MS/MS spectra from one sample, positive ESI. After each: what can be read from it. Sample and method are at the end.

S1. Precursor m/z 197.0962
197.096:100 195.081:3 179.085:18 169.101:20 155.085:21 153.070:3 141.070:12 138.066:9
Ion formula C14H13O+; adduct and structure open. RT = 4.1 min.
Annotated peaks: m/z 141.070 C11H9+; m/z 153.070 C12H9+; m/z 155.085 C12H11+; m/z 169.101 C13H13+; m/z 179.085 C14H11+; m/z 197.096 precursor

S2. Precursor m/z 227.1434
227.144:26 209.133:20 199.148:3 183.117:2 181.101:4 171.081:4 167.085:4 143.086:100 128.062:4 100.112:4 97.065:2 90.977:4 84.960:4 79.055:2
Ion formula C16H19O+; adduct and structure open. RT = 4.1 min.
Annotated peaks: m/z 143.086 C11H11+; m/z 167.085 C13H11+; m/z 209.133 C16H17+; m/z 227.144 precursor

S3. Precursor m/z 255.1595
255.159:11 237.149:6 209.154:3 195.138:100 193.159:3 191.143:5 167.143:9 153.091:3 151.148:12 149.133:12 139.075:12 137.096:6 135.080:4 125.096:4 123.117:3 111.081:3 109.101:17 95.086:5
Ion formula C14H23O4+; adduct and structure open. RT = 4.1 min.
Annotated peaks: m/z 95.086 C7H11+; m/z 109.101 C8H13+; m/z 137.096 C9H13O+; m/z 139.075 C8H11O2+; m/z 149.133 C11H17+; m/z 151.148 C11H19+; m/z 167.143 C11H19O+; m/z 191.143 C13H19O+; m/z 195.138 C12H19O2+; m/z 237.149 C14H21O3+; m/z 255.159 precursor

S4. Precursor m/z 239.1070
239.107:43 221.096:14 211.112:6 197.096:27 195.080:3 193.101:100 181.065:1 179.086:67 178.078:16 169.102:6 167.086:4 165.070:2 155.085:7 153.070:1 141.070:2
Ion formula C16H15O2+; adduct and structure open. RT = 4.1 min.
Annotated peaks: m/z 155.085 C12H11+; m/z 167.086 C13H11+; m/z 169.102 C13H13+; m/z 178.078 C14H10+•; m/z 179.086 C14H11+; m/z 193.101 C15H13+; m/z 197.096 C14H13O+; m/z 211.112 C15H15O+; m/z 221.096 C16H13O+; m/z 239.107 precursor

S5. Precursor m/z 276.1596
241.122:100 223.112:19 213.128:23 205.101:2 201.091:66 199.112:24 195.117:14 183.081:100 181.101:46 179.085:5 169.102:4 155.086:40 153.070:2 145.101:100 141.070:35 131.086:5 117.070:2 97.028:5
Ion formula C16H22NO3+; adduct and structure open. RT = 4.2 min.
Annotated peaks: m/z 97.028 C5H5O2+; m/z 131.086 C10H11+; m/z 141.070 C11H9+; m/z 145.101 C11H13+; m/z 155.086 C12H11+; m/z 179.085 C14H11+; m/z 181.101 C14H13+; m/z 183.081 C13H11O+; m/z 195.117 C15H15+; m/z 199.112 C14H15O+; m/z 201.091 C13H13O2+; m/z 213.128 C15H17O+; m/z 223.112 C16H15O+; m/z 241.122 C16H17O2+

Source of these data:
Listed for the study as a whole: Pseudomonas, Bacillus
Mass spectrometer: Q Exactive
Preparation in this study: Agar sections from petri dish cultures on LB; UHPLC C18 Kinetex column, water/acetonitrile with 0.1% formic acid gradient; Q Exactive positive mode data-dependent MS/MS.
Run details: medium: LB agar; time: 48 h
Data set: Pseud Bac timecourse 2
Repository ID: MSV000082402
